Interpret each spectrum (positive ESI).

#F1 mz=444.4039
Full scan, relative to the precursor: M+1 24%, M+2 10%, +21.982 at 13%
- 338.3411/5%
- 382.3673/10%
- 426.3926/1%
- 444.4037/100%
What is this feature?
The ion is C26H54NO4+. Elutes at 107 s. Collision energy 25.
Annotated peaks: m/z 444.4037 precursor; m/z 382.3673 C24H48NO2+ loss of C2H6O2; m/z 338.3411 C22H44NO+
Ranked candidates for C26H53NO4 [M+H]+: CCCCCCCCC=CCCCCCCCCN(CCOCCO)CCOCCO (17%); other (83%)

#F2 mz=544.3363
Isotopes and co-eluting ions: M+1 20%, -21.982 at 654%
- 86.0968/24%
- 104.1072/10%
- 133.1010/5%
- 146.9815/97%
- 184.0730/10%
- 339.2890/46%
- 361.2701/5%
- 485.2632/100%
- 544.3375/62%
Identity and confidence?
Likely formula C26H52NO7P ([M+Na]+, ion C26H52NNaO7P+). Likely class: Glycerophospholipids. Elutes at 107 s. Collision energy 25.
Annotated peaks: m/z 544.3375 precursor; m/z 485.2632 C23H43NaO7P+ loss of C3H9N; m/z 339.2890 C21H39O3+; m/z 146.9815 C2H5NaO4P+; m/z 133.1010 C10H13+; m/z 104.1072 C5H14NO+; m/z 86.0968 C5H12N+

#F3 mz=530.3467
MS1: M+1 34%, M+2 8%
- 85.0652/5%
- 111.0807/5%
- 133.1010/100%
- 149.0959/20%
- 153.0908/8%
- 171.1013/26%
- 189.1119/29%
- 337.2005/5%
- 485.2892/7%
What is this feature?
The ion is C31H48NO6+. Likely class: Benzene and substituted derivatives. Elutes at 107 s. Collision energy 25.
Annotated peaks: m/z 485.2892 C29H41O6+ loss of C2H7N; m/z 337.2005 C19H29O5+; m/z 189.1119 C9H17O4+; m/z 171.1013 C9H15O3+; m/z 153.0908 C9H13O2+; m/z 149.0959 C10H13O+; m/z 133.1010 C10H13+; m/z 111.0807 C7H11O+; m/z 85.0652 C5H9O+

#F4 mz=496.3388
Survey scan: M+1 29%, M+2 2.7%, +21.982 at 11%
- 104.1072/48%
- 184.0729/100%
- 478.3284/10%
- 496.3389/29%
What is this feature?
LPC 16:0, C24H50NO7P, [M+H]+; lysophosphatidylcholine by its class-specific fragments. Branching and the place of the chain on the backbone are not determined. Elutes at 108 s. Collision energy 25.
Annotated peaks: m/z 496.3389 precursor; m/z 478.3284 C24H49NO6P+ loss of H2O; m/z 184.0729 C5H15NO4P+; m/z 104.1072 C5H14NO+

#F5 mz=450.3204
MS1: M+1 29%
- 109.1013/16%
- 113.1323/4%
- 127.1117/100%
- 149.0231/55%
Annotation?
Best ion formula, uncertain: C26H44NO5+. Likely class: Benzene and substituted derivatives. Elutes at 108 s. Collision energy 25.
Annotated peaks: m/z 149.0231 C8H5O3+; m/z 127.1117 C8H15O+; m/z 113.1323 C8H17+; m/z 109.1013 C8H13+

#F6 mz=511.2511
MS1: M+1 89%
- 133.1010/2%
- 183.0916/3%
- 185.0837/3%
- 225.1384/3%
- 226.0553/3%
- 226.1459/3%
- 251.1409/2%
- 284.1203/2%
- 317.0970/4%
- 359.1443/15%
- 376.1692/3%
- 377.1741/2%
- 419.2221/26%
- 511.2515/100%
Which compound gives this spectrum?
Unassigned. Elutes at 109 s. Collision energy 25.

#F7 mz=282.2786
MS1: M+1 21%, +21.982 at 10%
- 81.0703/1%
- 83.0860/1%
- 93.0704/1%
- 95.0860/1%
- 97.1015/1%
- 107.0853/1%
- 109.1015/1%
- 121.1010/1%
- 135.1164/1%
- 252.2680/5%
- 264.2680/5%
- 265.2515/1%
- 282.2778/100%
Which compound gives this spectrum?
The ion is C18H36NO+. May be an in-source fragment. Elutes at 110 s. Collision energy 25.
Annotated peaks: m/z 282.2778 precursor; m/z 264.2680 C18H34N+ loss of H2O; m/z 252.2680 C17H34N+ loss of CH2O; m/z 135.1164 C10H15+; m/z 121.1010 C9H13+; m/z 109.1015 C8H13+; m/z 107.0853 C8H11+; m/z 97.1015 C7H13+; m/z 95.0860 C7H11+; m/z 93.0704 C7H9+; m/z 83.0860 C6H11+; m/z 81.0703 C6H9+

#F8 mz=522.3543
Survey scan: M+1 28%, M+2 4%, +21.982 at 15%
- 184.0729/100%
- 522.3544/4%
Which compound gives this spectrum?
The ion is C26H53NO7P+. Likely class: Glycerophospholipids. Elutes at 111 s. Collision energy 25.
Annotated peaks: m/z 522.3544 precursor; m/z 184.0729 C5H15NO4P+

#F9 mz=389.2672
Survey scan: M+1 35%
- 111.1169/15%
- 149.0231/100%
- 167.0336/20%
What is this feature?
The ion is C24H37O4+. Likely class: Benzene and substituted derivatives. Elutes at 113 s. Collision energy 25.
Annotated peaks: m/z 167.0336 C8H7O4+; m/z 149.0231 C8H5O3+; m/z 111.1169 C8H15+
Ranked candidates for C24H36O4 [M+H]+: 2-O-(2-cyclohexylethyl) 1-O-octyl benzene-1,2-dicarboxylate, CCCCCCCCOC(=O)c1ccccc1C(=O)OCCC1CCCCC1 (8%); 2-O-(2-ethylcyclohexyl) 1-O-octyl benzene-1,2-dicarboxylate, CCCCCCCCOC(=O)c1ccccc1C(=O)OC1CCCCC1CC (6%); CCCCC(CC)COC(=O)c1ccccc1C(=O)OCCC1CCCCC1 (6%); other (80%)

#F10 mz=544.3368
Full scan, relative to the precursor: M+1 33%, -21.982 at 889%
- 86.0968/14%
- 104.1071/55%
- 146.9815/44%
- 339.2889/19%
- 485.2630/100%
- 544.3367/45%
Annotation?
Lipid LPC 18:1 (C26H52NO7P, [M+Na]+), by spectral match. Class: lysophosphatidylcholine. Elutes at 113 s. Collision energy 25.
Annotated peaks: m/z 544.3367 precursor; m/z 485.2630 C23H43NaO7P+ loss of C3H9N; m/z 339.2889 C21H39O3+; m/z 146.9815 C2H5NaO4P+; m/z 104.1071 C5H14NO+; m/z 86.0968 C5H12N+

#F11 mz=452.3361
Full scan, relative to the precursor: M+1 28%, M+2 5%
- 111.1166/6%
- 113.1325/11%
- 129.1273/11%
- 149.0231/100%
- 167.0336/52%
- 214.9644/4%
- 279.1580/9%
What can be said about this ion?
Likely formula C26H42O5 ([M+NH4]+, ion C26H46NO5+). Likely class: Benzene and substituted derivatives. Elutes at 114 s. Collision energy 25.
Annotated peaks: m/z 167.0336 C8H7O4+; m/z 149.0231 C8H5O3+; m/z 129.1273 C8H17O+; m/z 113.1325 C8H17+; m/z 111.1166 C8H15+

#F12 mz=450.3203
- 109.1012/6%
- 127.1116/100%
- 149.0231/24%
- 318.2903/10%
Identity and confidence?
Best ion formula, uncertain: C26H44NO5+. Likely class: Benzene and substituted derivatives. Elutes at 115 s. Collision energy 25.
Annotated peaks: m/z 149.0231 C8H5O3+; m/z 127.1116 C8H15O+; m/z 109.1012 C8H13+

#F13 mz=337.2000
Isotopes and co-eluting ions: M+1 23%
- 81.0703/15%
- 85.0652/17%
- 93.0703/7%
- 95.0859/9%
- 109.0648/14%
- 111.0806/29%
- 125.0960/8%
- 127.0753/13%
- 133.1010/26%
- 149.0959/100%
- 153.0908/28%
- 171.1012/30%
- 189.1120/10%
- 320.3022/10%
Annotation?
The ion is C19H29O5+. May be an in-source fragment. Elutes at 115 s. Collision energy 25.
Annotated peaks: m/z 189.1120 C9H17O4+; m/z 171.1012 C9H15O3+; m/z 153.0908 C9H13O2+; m/z 149.0959 C10H13O+; m/z 133.1010 C10H13+; m/z 127.0753 C7H11O2+; m/z 125.0960 C8H13O+; m/z 111.0806 C7H11O+; m/z 109.0648 C7H9O+; m/z 95.0859 C7H11+; m/z 93.0703 C7H9+; m/z 85.0652 C5H9O+; m/z 81.0703 C6H9+

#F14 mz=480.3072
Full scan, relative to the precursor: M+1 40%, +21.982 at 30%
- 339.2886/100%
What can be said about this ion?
[M+H]+ of LPE 18:1, C23H46NO7P (rule-based lipid annotation). Double-bond position and branching are not determined. Elutes at 115 s. Collision energy 25.
Annotated peaks: m/z 339.2886 C21H39O3+

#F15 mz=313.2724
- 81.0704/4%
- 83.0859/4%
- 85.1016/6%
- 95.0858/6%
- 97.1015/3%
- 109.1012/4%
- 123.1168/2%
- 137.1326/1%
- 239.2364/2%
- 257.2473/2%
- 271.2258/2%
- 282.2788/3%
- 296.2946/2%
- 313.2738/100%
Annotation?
The ion is C19H37O3+. Likely class: Glycerolipids. May be an in-source fragment. Elutes at 116 s. Collision energy 25.
Annotated peaks: m/z 313.2738 precursor; m/z 257.2473 C16H33O2+ loss of C3H4O; m/z 239.2364 C16H31O+ loss of C3H6O2; m/z 137.1326 C10H17+; m/z 123.1168 C9H15+; m/z 109.1012 C8H13+; m/z 97.1015 C7H13+; m/z 95.0858 C7H11+; m/z 85.1016 C6H13+; m/z 83.0859 C6H11+; m/z 81.0704 C6H9+

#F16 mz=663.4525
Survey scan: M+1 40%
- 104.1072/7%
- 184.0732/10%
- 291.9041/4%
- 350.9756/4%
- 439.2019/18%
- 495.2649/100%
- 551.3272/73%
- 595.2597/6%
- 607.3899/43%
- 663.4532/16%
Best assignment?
Putatively Tris(2,4-di-tert-butylphenyl)phosphate (C42H63O4P, [M+H]+): O(c1ccc(C(C)(C)C)cc1C(C)(C)C)P(=O)(Oc1ccc(C(C)(C)C)cc1C(C)(C)C)Oc1ccc(C(C)(C)C)cc1C(C)(C)C. Compound class: Organic acids and derivatives / Organic phosphoric acids and derivatives. Elutes at 116 s. Collision energy 25.
Annotated peaks: m/z 663.4532 precursor; m/z 607.3899 C38H56O4P+ loss of C4H8; m/z 551.3272 C34H48O4P+; m/z 495.2649 C30H40O4P+

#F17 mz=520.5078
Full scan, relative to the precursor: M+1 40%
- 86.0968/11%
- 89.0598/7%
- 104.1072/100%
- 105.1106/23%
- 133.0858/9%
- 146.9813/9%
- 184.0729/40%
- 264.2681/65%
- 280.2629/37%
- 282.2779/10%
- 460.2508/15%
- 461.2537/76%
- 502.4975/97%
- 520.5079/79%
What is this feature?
ceramide; Cer 18:1;O2/16:0; C34H67NO3; [M+H-H2O]+. Elutes at 117 s. Collision energy 25.
Annotated peaks: m/z 520.5079 precursor; m/z 502.4975 C34H64NO+ loss of H2O; m/z 280.2629 C18H34NO+; m/z 264.2681 C18H34N+

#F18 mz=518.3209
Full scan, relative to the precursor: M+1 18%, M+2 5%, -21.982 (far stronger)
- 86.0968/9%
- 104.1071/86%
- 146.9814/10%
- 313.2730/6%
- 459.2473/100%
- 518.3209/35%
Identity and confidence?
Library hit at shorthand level: LPC 16:0 | C24H50NO7P | [M+Na]+. (lysophosphatidylcholine). Elutes at 117 s. Collision energy 25.
Annotated peaks: m/z 518.3209 precursor; m/z 459.2473 C21H41NaO7P+ loss of C3H9N; m/z 313.2730 C19H37O3+; m/z 146.9814 C2H5NaO4P+; m/z 104.1071 C5H14NO+; m/z 86.0968 C5H12N+

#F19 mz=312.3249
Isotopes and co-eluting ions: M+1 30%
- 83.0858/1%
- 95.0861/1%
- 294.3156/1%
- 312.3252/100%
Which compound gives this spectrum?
The ion is C20H42NO+. Elutes at 119 s. Collision energy 25.
Annotated peaks: m/z 312.3252 precursor; m/z 294.3156 C20H40N+ loss of H2O; m/z 95.0861 C7H11+; m/z 83.0858 C6H11+
Ranked candidates for C20H41NO [M+H]+: 2-amino-3-tetradecylcyclohexan-1-ol, CCCCCCCCCCCCCCC1CCCC(O)C1N (22%); 1-aminoicos-12-en-4-ol, CCCCCCCC=CCCCCCCCC(O)CCCN (4%); other (74%)

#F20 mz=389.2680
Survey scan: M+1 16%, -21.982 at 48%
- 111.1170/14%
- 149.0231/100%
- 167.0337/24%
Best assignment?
The ion is C24H37O4+. Likely class: Benzene and substituted derivatives. Elutes at 119 s. Collision energy 25.
Annotated peaks: m/z 167.0337 C8H7O4+; m/z 149.0231 C8H5O3+; m/z 111.1170 C8H15+

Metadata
Sample origin: Homo sapiens
Instrument: ABI Sciex 6600 TripleTOF
Study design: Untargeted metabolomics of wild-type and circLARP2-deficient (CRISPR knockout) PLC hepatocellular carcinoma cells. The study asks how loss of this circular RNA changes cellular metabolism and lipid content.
Material: Cultured cells
Strain: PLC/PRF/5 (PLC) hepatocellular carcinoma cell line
Genotype: wild type
Run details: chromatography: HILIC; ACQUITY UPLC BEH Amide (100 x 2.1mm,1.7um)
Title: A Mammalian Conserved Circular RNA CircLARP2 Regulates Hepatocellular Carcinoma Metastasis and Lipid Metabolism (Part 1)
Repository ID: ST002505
